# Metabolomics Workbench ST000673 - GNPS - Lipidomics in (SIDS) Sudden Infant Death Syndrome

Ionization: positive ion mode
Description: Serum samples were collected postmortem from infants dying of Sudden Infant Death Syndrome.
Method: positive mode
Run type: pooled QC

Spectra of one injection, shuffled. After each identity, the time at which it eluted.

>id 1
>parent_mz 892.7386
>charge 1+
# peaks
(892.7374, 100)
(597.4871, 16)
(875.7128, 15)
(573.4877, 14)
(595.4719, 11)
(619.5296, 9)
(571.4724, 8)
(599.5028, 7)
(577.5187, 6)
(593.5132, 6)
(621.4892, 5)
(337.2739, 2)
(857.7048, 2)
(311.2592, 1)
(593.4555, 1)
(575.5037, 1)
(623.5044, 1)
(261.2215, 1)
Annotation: Lipid: TG 54:8 (C57H94O6, [M+NH4]+). RT 9.69 min.
Peak formulas, by exact mass: m/z 261.2215 C18H29O+; m/z 311.2592 C19H35O3+; m/z 337.2739 C21H37O3+; m/z 571.4724 C37H63O4+; m/z 573.4877 C37H65O4+; m/z 575.5037 C37H67O4+; m/z 577.5187 C37H69O4+; m/z 593.4555 C39H61O4+; m/z 593.5132 C37H69O5+; m/z 595.4719 C39H63O4+; m/z 597.4871 C39H65O4+; m/z 599.5028 C39H67O4+; m/z 619.5296 C39H71O5+; m/z 621.4892 C41H65O4+; m/z 623.5044 C41H67O4+; m/z 857.7048 C57H93O5+ (loss of H2O + NH3); m/z 875.7128 C57H95O6+ (loss of NH3); m/z 892.7374 precursor

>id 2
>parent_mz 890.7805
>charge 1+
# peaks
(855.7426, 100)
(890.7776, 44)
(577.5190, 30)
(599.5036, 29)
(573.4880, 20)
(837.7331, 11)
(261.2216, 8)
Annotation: C55H104NO7+; most likely C55H100O7 as [M+NH4]+. No structure assigned. Likely class: Glycerolipids. RT 9.28 min.
Peak formulas, by exact mass: m/z 261.2216 C18H29O+; m/z 573.4880 C37H65O4+; m/z 577.5190 C37H69O4+; m/z 837.7331 C55H97O5+ (loss of 2 H2O + NH3); m/z 855.7426 C55H99O6+ (loss of H2O + NH3); m/z 890.7776 precursor

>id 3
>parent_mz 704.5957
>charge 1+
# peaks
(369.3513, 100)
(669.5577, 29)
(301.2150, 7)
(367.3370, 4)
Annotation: [M+NH4]+ of CE 20:5;O, C47H74O3. RT 8.96 min.
Peak formulas, by exact mass: m/z 301.2150 C20H29O2+; m/z 367.3370 C27H43+; m/z 369.3513 C27H45+; m/z 669.5577 C47H73O2+ (loss of H2O + NH3)

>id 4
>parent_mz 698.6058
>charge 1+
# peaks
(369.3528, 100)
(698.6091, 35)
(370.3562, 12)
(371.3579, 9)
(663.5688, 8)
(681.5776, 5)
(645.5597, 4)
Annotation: C45H80NO4+; most likely C45H76O4 as [M+NH4]+. No structure assigned. Likely class: Steroids and steroid derivatives. RT 8.73 min.
Peak formulas, by exact mass: m/z 369.3528 C27H45+; m/z 645.5597 C45H73O2+ (loss of 2 H2O + NH3); m/z 663.5688 C45H75O3+ (loss of H2O + NH3); m/z 698.6091 precursor

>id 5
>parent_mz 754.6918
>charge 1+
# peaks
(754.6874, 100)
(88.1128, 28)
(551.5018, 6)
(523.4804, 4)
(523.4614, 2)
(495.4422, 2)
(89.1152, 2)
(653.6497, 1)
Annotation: Ion formula C46H92NO6+; adduct and structure open. Likely class: Glycerolipids. RT 9.10 min.
Peak formulas, by exact mass: m/z 495.4422 C31H59O4+; m/z 551.5018 C35H67O4+; m/z 754.6874 precursor

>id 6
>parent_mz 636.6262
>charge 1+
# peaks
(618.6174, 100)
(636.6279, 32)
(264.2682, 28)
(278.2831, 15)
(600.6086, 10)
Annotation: C41H82NO3+; most likely C41H81NO3 as [M+H]+. No structure assigned. Likely class: Sphingolipids. RT 8.61 min.
Peak formulas, by exact mass: m/z 264.2682 C18H34N+; m/z 278.2831 C19H36N+; m/z 600.6086 C41H78NO+ (loss of 2 H2O); m/z 618.6174 C41H80NO2+ (loss of H2O); m/z 636.6279 precursor

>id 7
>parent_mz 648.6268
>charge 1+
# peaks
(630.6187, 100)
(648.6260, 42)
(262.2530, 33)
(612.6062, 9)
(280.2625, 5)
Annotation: C42H82NO3+; most likely C42H81NO3 as [M+H]+. No structure assigned. Likely class: Sphingolipids. RT 8.61 min.
Peak formulas, by exact mass: m/z 262.2530 C18H32N+; m/z 280.2625 C18H34NO+; m/z 612.6062 C42H78NO+ (loss of 2 H2O); m/z 630.6187 C42H80NO2+ (loss of H2O); m/z 648.6260 precursor

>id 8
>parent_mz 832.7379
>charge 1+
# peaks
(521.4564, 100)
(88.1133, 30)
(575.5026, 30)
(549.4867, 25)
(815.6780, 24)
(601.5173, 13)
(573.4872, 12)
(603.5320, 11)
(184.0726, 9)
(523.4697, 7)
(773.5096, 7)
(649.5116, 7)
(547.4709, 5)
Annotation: Ion formula C52H98NO6+; adduct and structure open. Likely class: Glycerolipids. RT 9.35 min.
Peak formulas, by exact mass: m/z 521.4564 C33H61O4+; m/z 523.4697 C33H63O4+; m/z 547.4709 C35H63O4+; m/z 549.4867 C35H65O4+; m/z 573.4872 C37H65O4+; m/z 575.5026 C37H67O4+; m/z 601.5173 C39H69O4+; m/z 603.5320 C39H71O4+

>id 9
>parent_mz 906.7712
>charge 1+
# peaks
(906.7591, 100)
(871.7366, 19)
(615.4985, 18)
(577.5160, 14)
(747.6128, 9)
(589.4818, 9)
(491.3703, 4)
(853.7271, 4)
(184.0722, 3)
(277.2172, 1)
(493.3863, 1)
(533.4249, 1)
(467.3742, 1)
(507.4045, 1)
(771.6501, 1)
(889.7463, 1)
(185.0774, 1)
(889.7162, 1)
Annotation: Best ion formula, uncertain: C55H104NO8+. RT 8.80 min.
Peak formulas, by exact mass: m/z 184.0722 C9H12O4+•; m/z 277.2172 C18H29O2+; m/z 467.3742 C28H51O5+; m/z 491.3703 C37H47+; m/z 507.4045 C31H55O5+; m/z 577.5160 C37H69O4+; m/z 589.4818 C37H65O5+; m/z 747.6128 C46H83O7+; m/z 853.7271 C55H97O6+ (loss of 2 H2O + NH3); m/z 871.7366 C55H99O7+ (loss of H2O + NH3); m/z 889.7463 C55H101O8+ (loss of NH3)

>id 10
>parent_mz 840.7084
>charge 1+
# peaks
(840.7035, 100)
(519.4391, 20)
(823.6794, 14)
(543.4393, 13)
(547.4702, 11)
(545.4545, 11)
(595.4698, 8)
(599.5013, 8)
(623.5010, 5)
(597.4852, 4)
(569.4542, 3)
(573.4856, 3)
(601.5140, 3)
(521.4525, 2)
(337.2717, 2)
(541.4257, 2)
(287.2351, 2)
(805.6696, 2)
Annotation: [M+NH4]+ of TG 50:6, C53H90O6 (rule-based lipid annotation). RT 9.55 min.
Peak formulas, by exact mass: m/z 519.4391 C33H59O4+; m/z 541.4257 C35H57O4+; m/z 543.4393 C35H59O4+; m/z 545.4545 C35H61O4+; m/z 547.4702 C35H63O4+; m/z 569.4542 C37H61O4+; m/z 573.4856 C37H65O4+; m/z 595.4698 C39H63O4+; m/z 597.4852 C39H65O4+; m/z 599.5013 C39H67O4+; m/z 623.5010 C41H67O4+; m/z 805.6696 C53H89O5+ (loss of H2O + NH3); m/z 823.6794 C53H91O6+ (loss of NH3); m/z 840.7035 precursor

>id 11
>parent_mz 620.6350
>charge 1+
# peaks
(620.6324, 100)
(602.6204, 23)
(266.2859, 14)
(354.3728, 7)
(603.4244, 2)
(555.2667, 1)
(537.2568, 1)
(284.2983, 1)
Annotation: Ion formula C41H82NO2+; adduct and structure open. Likely class: Sphingolipids. RT 8.82 min.
Ranked candidates for C41H81NO2 [M+H]+: CCCCCCCCCCCCCC=CC(O)C(C)NC(=O)CCCCCCCCCCCCCCCCCCCCCC (in silico): 21%; something else: 79%
Peak formulas, by exact mass: m/z 266.2859 C18H36N+; m/z 354.3728 C23H48NO+; m/z 602.6204 C41H80NO+ (loss of H2O); m/z 620.6324 precursor

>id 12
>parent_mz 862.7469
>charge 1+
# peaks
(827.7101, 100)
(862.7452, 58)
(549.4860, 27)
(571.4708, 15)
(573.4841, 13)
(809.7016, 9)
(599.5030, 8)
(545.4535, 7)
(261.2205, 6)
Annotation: C53H100NO7+; most likely C53H96O7 as [M+NH4]+. No structure assigned. RT 8.97 min.
Peak formulas, by exact mass: m/z 261.2205 C18H29O+; m/z 549.4860 C35H65O4+; m/z 809.7016 C53H93O5+ (loss of 2 H2O + NH3); m/z 827.7101 C53H95O6+ (loss of H2O + NH3); m/z 862.7452 precursor

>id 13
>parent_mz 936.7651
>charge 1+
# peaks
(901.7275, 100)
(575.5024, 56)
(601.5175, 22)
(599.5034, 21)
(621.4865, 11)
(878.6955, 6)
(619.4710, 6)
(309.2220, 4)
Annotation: Ion formula C57H103NNaO7+; adduct and structure open. Another ion of the same compound would help confirm this. RT 8.98 min.
Peak formulas, by exact mass: m/z 309.2220 C22H29O+; m/z 619.4710 C39H64NaO4+; m/z 621.4865 C39H66NaO4+

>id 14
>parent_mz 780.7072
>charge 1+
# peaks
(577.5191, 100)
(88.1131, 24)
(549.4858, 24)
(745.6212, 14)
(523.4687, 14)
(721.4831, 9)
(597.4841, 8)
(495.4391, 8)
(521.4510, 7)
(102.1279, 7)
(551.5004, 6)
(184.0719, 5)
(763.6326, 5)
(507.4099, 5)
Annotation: Ion formula C48H94NO6+; adduct and structure open. Likely class: Glycerolipids. RT 9.19 min.
Peak formulas, by exact mass: m/z 495.4391 C31H59O4+; m/z 549.4858 C35H65O4+; m/z 577.5191 C37H69O4+

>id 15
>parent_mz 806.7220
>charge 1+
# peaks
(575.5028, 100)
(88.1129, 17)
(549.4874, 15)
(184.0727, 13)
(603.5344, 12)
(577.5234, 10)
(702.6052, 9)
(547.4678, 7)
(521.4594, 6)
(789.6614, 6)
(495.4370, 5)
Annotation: C50H96NO6+; most likely C50H92O6 as [M+NH4]+. No structure assigned. Likely class: Glycerolipids. RT 9.24 min.
Peak formulas, by exact mass: m/z 184.0727 C9H12O4+•; m/z 521.4594 C33H61O4+; m/z 549.4874 C35H65O4+; m/z 575.5028 C37H67O4+; m/z 577.5234 C37H69O4+; m/z 603.5344 C39H71O4+

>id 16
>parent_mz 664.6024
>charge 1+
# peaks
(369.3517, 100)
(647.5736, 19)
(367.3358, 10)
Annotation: Level 3: CE 18:3 | C45H74O2 | [M+NH4]+. RT 9.22 min.
Peak formulas, by exact mass: m/z 367.3358 C27H43+; m/z 369.3517 C27H45+; m/z 647.5736 C45H75O2+ (loss of NH3)

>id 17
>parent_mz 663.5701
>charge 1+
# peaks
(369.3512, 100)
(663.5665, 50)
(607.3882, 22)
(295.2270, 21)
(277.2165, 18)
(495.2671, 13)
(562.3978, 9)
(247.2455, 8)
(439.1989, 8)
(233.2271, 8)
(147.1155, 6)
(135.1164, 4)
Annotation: C45H75O3+; most likely C45H74O3 as [M+H]+. No structure assigned. Likely class: Steroids and steroid derivatives. RT 9.76 min.
Peak formulas, by exact mass: m/z 135.1164 C10H15+; m/z 233.2271 C17H29+; m/z 277.2165 C18H29O2+; m/z 295.2270 C18H31O3+; m/z 369.3512 C27H45+; m/z 663.5665 precursor

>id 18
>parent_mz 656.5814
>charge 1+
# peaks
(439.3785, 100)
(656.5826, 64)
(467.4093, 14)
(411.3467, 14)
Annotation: Level 3: TG 36:0 | C39H74O6 | [M+NH4]+. RT 8.65 min.
Peak formulas, by exact mass: m/z 411.3467 C25H47O4+; m/z 439.3785 C27H51O4+; m/z 467.4093 C29H55O4+; m/z 656.5826 precursor

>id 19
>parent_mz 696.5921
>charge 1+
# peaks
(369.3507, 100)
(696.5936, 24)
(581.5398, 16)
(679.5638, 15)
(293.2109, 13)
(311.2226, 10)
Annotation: C45H78NO4+; most likely C45H74O4 as [M+NH4]+. No structure assigned. Likely class: Steroids and steroid derivatives. RT 8.78 min.
Peak formulas, by exact mass: m/z 293.2109 C18H29O3+; m/z 311.2226 C18H31O4+; m/z 369.3507 C27H45+; m/z 679.5638 C45H75O4+ (loss of NH3); m/z 696.5936 precursor

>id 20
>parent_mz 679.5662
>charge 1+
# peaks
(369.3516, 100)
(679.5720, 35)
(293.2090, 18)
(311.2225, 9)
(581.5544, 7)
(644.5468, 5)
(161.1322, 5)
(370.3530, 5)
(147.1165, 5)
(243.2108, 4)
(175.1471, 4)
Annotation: Ion formula C45H75O4+; adduct and structure open. Likely class: Steroids and steroid derivatives. RT 8.70 min.
Peak formulas, by exact mass: m/z 147.1165 C11H15+; m/z 161.1322 C12H17+; m/z 243.2108 C18H27+; m/z 311.2225 C18H31O4+; m/z 369.3516 C27H45+; m/z 679.5720 precursor

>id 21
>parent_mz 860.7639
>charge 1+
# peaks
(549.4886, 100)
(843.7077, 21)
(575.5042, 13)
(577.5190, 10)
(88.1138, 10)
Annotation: C54H102NO6+; most likely C54H98O6 as [M+NH4]+. No structure assigned. Likely class: Glycerolipids. RT 9.64 min.
Peak formulas, by exact mass: m/z 549.4886 C35H65O4+; m/z 575.5042 C37H67O4+; m/z 577.5190 C37H69O4+

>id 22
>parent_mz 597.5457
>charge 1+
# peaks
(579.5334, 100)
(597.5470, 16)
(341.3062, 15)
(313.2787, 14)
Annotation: C37H73O5+; most likely C37H72O5 as [M+H]+. No structure assigned. Likely class: Glycerolipids. RT 8.39 min.
Peak formulas, by exact mass: m/z 341.3062 C21H41O3+; m/z 579.5334 C37H71O4+ (loss of H2O); m/z 597.5470 precursor

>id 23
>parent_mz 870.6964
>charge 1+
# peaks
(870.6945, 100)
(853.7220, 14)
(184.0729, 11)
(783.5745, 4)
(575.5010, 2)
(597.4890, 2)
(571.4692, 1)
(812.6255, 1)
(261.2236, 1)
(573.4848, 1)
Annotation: Level 3: PC 42:2 | C50H96NO8P | [M+H]+. RT 9.01 min.
Peak formulas, by exact mass: m/z 184.0729 C5H15NO4P+; m/z 573.4848 C37H65O4+; m/z 575.5010 C37H67O4+; m/z 870.6945 precursor

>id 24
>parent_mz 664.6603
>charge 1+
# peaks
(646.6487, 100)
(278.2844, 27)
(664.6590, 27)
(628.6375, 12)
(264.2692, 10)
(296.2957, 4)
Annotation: Ion formula C43H86NO3+; adduct and structure open. Likely class: Sphingolipids. RT 9.04 min.
Peak formulas, by exact mass: m/z 264.2692 C18H34N+; m/z 278.2844 C19H36N+; m/z 296.2957 C19H38NO+; m/z 628.6375 C43H82NO+ (loss of 2 H2O); m/z 646.6487 C43H84NO2+ (loss of H2O); m/z 664.6590 precursor

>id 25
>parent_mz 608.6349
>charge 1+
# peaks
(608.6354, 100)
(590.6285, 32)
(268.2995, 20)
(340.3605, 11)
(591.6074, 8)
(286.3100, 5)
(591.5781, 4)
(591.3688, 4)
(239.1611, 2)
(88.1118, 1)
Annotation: C40H82NO2+; most likely C40H81NO2 as [M+H]+. No structure assigned. Likely class: Fatty Acyls. RT 8.95 min.
Ranked candidates for C40H81NO2 [M+H]+: N-[(2S,3R)-3-hydroxyoctadecan-2-yl]docosanamide, CCCCCCCCCCCCCCCCCCCCCC(=O)NC(C)C(O)CCCCCCCCCCCCCCC: 30%; CCCCCCCCCCCCCCCCCCCCCC(=O)NC(CO)CCCCCCCCCCCCCCCC (in silico): 5%; something else: 65%
Peak formulas, by exact mass: m/z 88.1118 C5H14N+; m/z 268.2995 C18H38N+; m/z 286.3100 C18H40NO+; m/z 590.6285 C40H80NO+ (loss of H2O); m/z 591.6074 C40H79O2+ (loss of NH3); m/z 608.6354 precursor

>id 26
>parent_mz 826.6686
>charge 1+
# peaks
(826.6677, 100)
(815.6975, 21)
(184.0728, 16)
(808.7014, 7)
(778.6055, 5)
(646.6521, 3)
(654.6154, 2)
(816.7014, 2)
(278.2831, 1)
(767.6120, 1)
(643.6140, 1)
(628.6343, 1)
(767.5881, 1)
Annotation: Level 3: PC O-40:3 | C48H92NO7P | [M+H]+. RT 8.46 min.
Peak formulas, by exact mass: m/z 184.0728 C5H15NO4P+; m/z 278.2831 C19H36N+; m/z 643.6140 C40H84O3P+; m/z 646.6521 C43H84NO2+; m/z 826.6677 precursor

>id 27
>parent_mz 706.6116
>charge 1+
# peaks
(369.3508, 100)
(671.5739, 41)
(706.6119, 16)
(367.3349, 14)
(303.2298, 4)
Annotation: [M+NH4]+ of CE 20:4;O, C47H76O3. RT 9.22 min.
Peak formulas, by exact mass: m/z 367.3349 C27H43+; m/z 369.3508 C27H45+; m/z 671.5739 C47H75O2+ (loss of H2O + NH3); m/z 706.6119 precursor

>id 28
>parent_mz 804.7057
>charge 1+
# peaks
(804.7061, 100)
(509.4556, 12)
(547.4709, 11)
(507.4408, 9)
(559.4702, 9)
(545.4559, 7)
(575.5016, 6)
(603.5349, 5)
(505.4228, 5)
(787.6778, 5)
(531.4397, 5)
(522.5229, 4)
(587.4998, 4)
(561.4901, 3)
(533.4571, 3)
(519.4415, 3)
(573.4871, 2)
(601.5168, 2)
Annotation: Ion formula C50H94NO6+; adduct and structure open. Likely class: Glycerolipids. RT 9.77 min.
Peak formulas, by exact mass: m/z 505.4228 C32H57O4+; m/z 507.4408 C32H59O4+; m/z 509.4556 C32H61O4+; m/z 519.4415 C33H59O4+; m/z 522.5229 C34H68NO2+; m/z 531.4397 C34H59O4+; m/z 533.4571 C34H61O4+; m/z 545.4559 C35H61O4+; m/z 547.4709 C35H63O4+; m/z 559.4702 C36H63O4+; m/z 561.4901 C36H65O4+; m/z 573.4871 C37H65O4+; m/z 575.5016 C37H67O4+; m/z 601.5168 C39H69O4+; m/z 603.5349 C39H71O4+; m/z 787.6778 C50H91O6+ (loss of NH3); m/z 804.7061 precursor
